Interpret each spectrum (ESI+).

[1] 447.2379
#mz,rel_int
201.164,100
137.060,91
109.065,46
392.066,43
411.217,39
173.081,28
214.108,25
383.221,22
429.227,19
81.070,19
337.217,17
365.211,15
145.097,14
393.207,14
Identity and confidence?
Tentative composition C25H35O7+. (p = 0.78). tR 6.6 min.
Assigned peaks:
  429.227 C25H33O6+ loss of H2O
  411.217 C25H31O5+ loss of 2 H2O
  393.207 C25H29O4+ loss of 3 H2O
  383.221 C24H31O4+ loss of CH2O2 + H2O
  365.211 C24H29O3+ loss of CH6O4
  337.217 C23H29O2+ loss of C2H6O5
  201.164 C15H21+
  173.081 C8H13O4+
  137.060 C8H9O2+
  109.065 C7H9O+
  81.070 C6H9+

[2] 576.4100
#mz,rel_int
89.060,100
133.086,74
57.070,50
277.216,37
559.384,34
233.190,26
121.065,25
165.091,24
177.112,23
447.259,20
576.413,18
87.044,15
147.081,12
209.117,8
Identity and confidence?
Ion formula C30H58NO9+; adduct and structure open. (p = 1.00). tR 6.7 min.
Assigned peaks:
  576.413 precursor
  559.384 C30H55O9+ loss of NH3
  447.259 C22H39O9+ loss of C8H19N
  277.216 C18H29O2+
  233.190 C16H25O+
  209.117 C12H17O3+
  177.112 C8H17O4+
  165.091 C10H13O2+
  147.081 C10H11O+
  133.086 C6H13O3+
  121.065 C8H9O+
  89.060 C4H9O2+
  87.044 C4H7O2+
  57.070 C4H9+

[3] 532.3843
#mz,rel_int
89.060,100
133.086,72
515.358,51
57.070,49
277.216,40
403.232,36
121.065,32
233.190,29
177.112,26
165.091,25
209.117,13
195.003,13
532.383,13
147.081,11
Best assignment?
Ion formula C28H54NO8+; adduct and structure open. (p = 0.99). tR 6.7 min.
Assigned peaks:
  532.383 precursor
  515.358 C28H51O8+ loss of NH3
  403.232 C20H35O8+ loss of C8H19N
  277.216 C18H29O2+
  233.190 C16H25O+
  209.117 C12H17O3+
  165.091 C10H13O2+
  147.081 C10H11O+
  121.065 C8H9O+
  57.070 C4H9+

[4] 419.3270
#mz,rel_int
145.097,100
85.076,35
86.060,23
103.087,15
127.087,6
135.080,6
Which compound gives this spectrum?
Level 4: C25H42N2O3 | [M+H]+. tR 6.8 min.
Assigned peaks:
  145.097 C6H13N2O2+
  135.080 C9H11O+
  127.087 C6H11N2O+
  103.087 C4H11N2O+
  86.060 C4H8NO+
  85.076 C4H9N2+

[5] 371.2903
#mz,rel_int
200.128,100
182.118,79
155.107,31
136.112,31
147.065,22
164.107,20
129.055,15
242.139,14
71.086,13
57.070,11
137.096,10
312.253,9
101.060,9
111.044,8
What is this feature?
Ion formula C20H39N2O4+; adduct and structure open. (p = 0.95). tR 7.4 min.
Assigned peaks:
  312.253 C18H34NO3+ loss of C2H5NO
  242.139 C12H20NO4+ loss of C8H19N
  200.128 C10H18NO3+ loss of C10H21NO
  182.118 C10H16NO2+ loss of C10H23NO2
  164.107 C10H14NO+
  155.107 C9H15O2+
  147.065 C6H11O4+
  137.096 C9H13O+
  136.112 C9H14N+
  129.055 C6H9O3+
  111.044 C6H7O2+
  101.060 C5H9O2+
  71.086 C5H11+
  57.070 C4H9+

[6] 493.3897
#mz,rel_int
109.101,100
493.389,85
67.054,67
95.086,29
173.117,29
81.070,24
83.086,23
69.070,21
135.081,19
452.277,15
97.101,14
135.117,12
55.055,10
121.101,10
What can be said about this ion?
Ion formula C30H53O5+; adduct and structure open. (p = 0.92). tR 7.5 min.
Assigned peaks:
  493.389 precursor
  173.117 C9H17O3+
  135.117 C10H15+
  135.081 C9H11O+
  121.101 C9H13+
  109.101 C8H13+
  97.101 C7H13+
  95.086 C7H11+
  83.086 C6H11+
  81.070 C6H9+
  69.070 C5H9+
  67.054 C5H7+
  55.055 C4H7+

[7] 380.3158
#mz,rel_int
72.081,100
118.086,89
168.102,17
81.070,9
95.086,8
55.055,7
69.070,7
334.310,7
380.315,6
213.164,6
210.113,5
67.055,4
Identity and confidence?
Likely formula C23H41NO3 ([M+H]+, ion C23H42NO3+). (p = 0.95). tR 7.8 min.
Assigned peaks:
  380.315 precursor
  334.310 C22H40NO+ loss of CH2O2
  210.113 C11H16NO3+ loss of C12H26
  168.102 C9H14NO2+
  118.086 C5H12NO2+
  95.086 C7H11+
  81.070 C6H9+
  72.081 C4H10N+
  69.070 C5H9+
  67.055 C5H7+
  55.055 C4H7+

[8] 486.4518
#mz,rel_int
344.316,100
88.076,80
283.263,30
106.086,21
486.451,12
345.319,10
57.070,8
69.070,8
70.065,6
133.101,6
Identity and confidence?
Tentative composition C29H60NO4+. (p = 0.51). tR 8.0 min.
Assigned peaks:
  486.451 precursor
  344.316 C20H42NO3+ loss of C9H18O
  283.263 C18H35O2+
  133.101 C10H13+
  106.086 C4H12NO2+
  88.076 C4H10NO+
  70.065 C4H8N+
  69.070 C5H9+
  57.070 C4H9+

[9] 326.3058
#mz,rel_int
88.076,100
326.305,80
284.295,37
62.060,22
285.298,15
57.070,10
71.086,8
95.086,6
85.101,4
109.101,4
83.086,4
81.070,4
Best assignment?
Ion formula C20H40NO2+; adduct and structure open. (p = 1.00). tR 8.4 min.
Assigned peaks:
  326.305 precursor
  284.295 C18H38NO+ loss of C2H2O
  109.101 C8H13+
  95.086 C7H11+
  88.076 C4H10NO+
  85.101 C6H13+
  83.086 C6H11+
  81.070 C6H9+
  71.086 C5H11+
  62.060 C2H8NO+
  57.070 C4H9+

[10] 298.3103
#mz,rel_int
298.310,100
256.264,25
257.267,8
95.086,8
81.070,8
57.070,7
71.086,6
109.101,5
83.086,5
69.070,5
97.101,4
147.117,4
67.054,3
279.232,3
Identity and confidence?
Ion formula C19H40NO+; adduct and structure open. (p = 0.91). tR 8.7 min.
Assigned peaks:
  298.310 precursor
  256.264 C16H34NO+ loss of C3H6
  109.101 C8H13+ loss of C11H27NO
  97.101 C7H13+
  95.086 C7H11+
  83.086 C6H11+
  81.070 C6H9+
  71.086 C5H11+
  69.070 C5H9+
  67.054 C5H7+
  57.070 C4H9+
Chance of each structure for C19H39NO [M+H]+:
  nonadecanamide, CCCCCCCCCCCCCCCCCCC(N)=O, p=0.10
  none of these, p=0.90

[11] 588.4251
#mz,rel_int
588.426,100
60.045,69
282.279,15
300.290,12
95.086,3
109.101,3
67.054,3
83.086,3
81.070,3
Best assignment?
Tentative composition C35H58NO6+. (p = 0.81). tR 8.7 min.
Assigned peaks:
  588.426 precursor
  300.290 C18H38NO2+
  282.279 C18H36NO+
  109.101 C8H13+
  95.086 C7H11+
  83.086 C6H11+
  81.070 C6H9+
  67.054 C5H7+
  60.045 C2H6NO+

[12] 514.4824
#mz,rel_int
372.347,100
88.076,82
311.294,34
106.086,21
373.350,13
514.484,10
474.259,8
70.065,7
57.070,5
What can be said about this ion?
Tentative composition C31H64NO4+. This ion alone may not settle the call. (p = 0.57). tR 8.8 min.
Assigned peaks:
  514.484 precursor
  372.347 C22H46NO3+ loss of C9H18O
  311.294 C20H39O2+
  106.086 C4H12NO2+
  88.076 C4H10NO+
  70.065 C4H8N+
  57.070 C4H9+

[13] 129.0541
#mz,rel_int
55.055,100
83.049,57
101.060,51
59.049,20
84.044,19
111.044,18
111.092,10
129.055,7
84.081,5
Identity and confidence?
Ion formula C6H9O3+; adduct and structure open. Possibly formed in the source. (p = 1.00). tR 9.2 min.
Assigned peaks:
  129.055 precursor
  111.044 C6H7O2+ loss of H2O
  101.060 C5H9O2+ loss of CO
  83.049 C5H7O+ loss of CH2O2
  59.049 C3H7O+ loss of C3H2O2
  55.055 C4H7+ loss of C2H2O3

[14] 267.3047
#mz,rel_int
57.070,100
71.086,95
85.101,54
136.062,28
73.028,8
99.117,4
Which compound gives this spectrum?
Ion formula C19H39+; adduct and structure open. (p = 0.95). tR 9.6 min.
Assigned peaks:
  99.117 C7H15+ loss of C12H24
  85.101 C6H13+ loss of C13H26
  71.086 C5H11+ loss of C14H28
  57.070 C4H9+

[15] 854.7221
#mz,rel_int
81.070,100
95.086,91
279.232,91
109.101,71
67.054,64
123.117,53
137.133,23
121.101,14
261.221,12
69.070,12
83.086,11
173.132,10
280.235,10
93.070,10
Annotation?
Formula only (level 4): C54H92O6, [M+NH4]+. tR 9.8 min.
Assigned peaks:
  279.232 C18H31O2+
  261.221 C18H29O+
  173.132 C13H17+
  137.133 C10H17+
  123.117 C9H15+
  121.101 C9H13+
  109.101 C8H13+
  95.086 C7H11+
  93.070 C7H9+
  83.086 C6H11+
  81.070 C6H9+
  69.070 C5H9+
  67.054 C5H7+

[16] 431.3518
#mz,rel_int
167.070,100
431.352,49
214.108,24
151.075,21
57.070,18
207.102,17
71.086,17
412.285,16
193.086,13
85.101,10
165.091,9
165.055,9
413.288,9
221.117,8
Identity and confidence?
Ion formula C28H47O3+; adduct and structure open. (p = 0.99). tR 10.1 min.
Assigned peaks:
  431.352 precursor
  221.117 C13H17O3+
  207.102 C12H15O3+
  193.086 C11H13O3+
  167.070 C9H11O3+
  165.091 C10H13O2+
  165.055 C9H9O3+
  151.075 C9H11O2+
  85.101 C6H13+
  71.086 C5H11+
  57.070 C4H9+

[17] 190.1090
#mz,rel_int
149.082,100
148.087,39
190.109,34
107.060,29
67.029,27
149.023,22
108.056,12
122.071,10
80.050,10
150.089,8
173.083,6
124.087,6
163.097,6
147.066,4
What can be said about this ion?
Ion formula C9H12N5+; adduct and structure open. (p = 0.99). tR 10.7 min.
Assigned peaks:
  190.109 precursor
  173.083 C9H9N4+ loss of NH3
  163.097 C8H11N4+ loss of HCN
  149.082 C7H9N4+ loss of C2H3N
  148.087 C8H10N3+ loss of CH2N2
  147.066 C7H7N4+ loss of C2H5N
  124.087 C6H10N3+ loss of C3H2N2
  122.071 C6H8N3+ loss of C3H4N2
  108.056 C5H6N3+ loss of C4H6N2
  107.060 C6H7N2+ loss of C3H5N3
  80.050 C5H6N+ loss of C4H6N4
  67.029 C3H3N2+ loss of C6H9N3

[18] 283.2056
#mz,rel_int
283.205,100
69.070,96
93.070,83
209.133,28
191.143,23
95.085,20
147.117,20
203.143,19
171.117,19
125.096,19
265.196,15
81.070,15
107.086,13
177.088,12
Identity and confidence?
Ion formula C20H27O+; adduct and structure open. (p = 1.00). tR 10.8 min.
Assigned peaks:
  283.205 precursor
  265.196 C20H25+ loss of H2O
  209.133 C16H17+ loss of C4H10O
  203.143 C14H19O+ loss of C6H8
  191.143 C13H19O+ loss of C7H8
  171.117 C13H15+ loss of C7H12O
  147.117 C11H15+ loss of C9H12O
  125.096 C8H13O+ loss of C12H14
  107.086 C8H11+ loss of C12H16O
  95.085 C7H11+ loss of C13H16O
  93.070 C7H9+ loss of C13H18O
  81.070 C6H9+
  69.070 C5H9+

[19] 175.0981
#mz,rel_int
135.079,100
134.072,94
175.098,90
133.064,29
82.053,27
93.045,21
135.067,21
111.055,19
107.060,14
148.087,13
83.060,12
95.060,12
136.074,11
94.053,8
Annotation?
Ion formula C9H11N4+; adduct and structure open. (p = 0.99). tR 11.4 min.
Assigned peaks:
  175.098 precursor
  148.087 C8H10N3+ loss of HCN
  136.074 C6H8N4+•
  135.079 C7H9N3+•
  135.067 C6H7N4+ loss of C3H4
  134.072 C7H8N3+ loss of C2H3N
  133.064 C7H7N3+•
  107.060 C6H7N2+ loss of C3H4N2
  95.060 C5H7N2+ loss of C4H4N2
  93.045 C5H5N2+ loss of C4H6N2
  83.060 C4H7N2+ loss of C5H4N2

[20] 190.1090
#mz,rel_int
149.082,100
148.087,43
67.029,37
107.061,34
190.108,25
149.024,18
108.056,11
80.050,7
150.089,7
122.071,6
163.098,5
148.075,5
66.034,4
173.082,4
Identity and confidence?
Ion formula C9H12N5+; adduct and structure open. (p = 0.99). tR 11.6 min.
Assigned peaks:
  190.108 precursor
  173.082 C9H9N4+ loss of NH3
  163.098 C8H11N4+ loss of HCN
  149.082 C7H9N4+ loss of C2H3N
  148.087 C8H10N3+ loss of CH2N2
  122.071 C6H8N3+ loss of C3H4N2
  108.056 C5H6N3+ loss of C4H6N2
  107.061 C6H7N2+ loss of C3H5N3
  80.050 C5H6N+ loss of C4H6N4
  67.029 C3H3N2+ loss of C6H9N3
  66.034 C4H4N+ loss of C5H8N4

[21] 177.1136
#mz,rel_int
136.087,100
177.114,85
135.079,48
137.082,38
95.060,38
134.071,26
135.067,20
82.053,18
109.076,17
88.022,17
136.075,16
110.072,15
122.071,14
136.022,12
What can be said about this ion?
Tentative composition C9H13N4+. (p = 0.59). tR 11.6 min.
Assigned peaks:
  177.114 precursor
  137.082 C6H9N4+ loss of C3H4
  136.087 C7H10N3+ loss of C2H3N
  136.075 C6H8N4+•
  135.079 C7H9N3+•
  135.067 C6H7N4+ loss of C3H6
  134.071 C7H8N3+ loss of C2H5N
  122.071 C6H8N3+ loss of C3H5N
  110.072 C5H8N3+ loss of C4H5N
  109.076 C6H9N2+ loss of C3H4N2
  95.060 C5H7N2+ loss of C4H6N2

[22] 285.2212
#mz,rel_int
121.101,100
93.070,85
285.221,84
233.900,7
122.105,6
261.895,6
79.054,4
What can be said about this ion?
Ion formula C20H29O+; adduct and structure open. (p = 0.99). tR 11.7 min.
Assigned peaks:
  285.221 precursor
  121.101 C9H13+ loss of C11H16O
  93.070 C7H9+ loss of C13H20O
  79.054 C6H7+

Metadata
Instrument: Q Exactive
Study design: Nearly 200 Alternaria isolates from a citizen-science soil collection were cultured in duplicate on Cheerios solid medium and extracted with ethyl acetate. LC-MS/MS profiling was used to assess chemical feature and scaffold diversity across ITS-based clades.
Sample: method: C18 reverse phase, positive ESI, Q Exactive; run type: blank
Title: Chemical and Genetic Fungal Diversity
Accession: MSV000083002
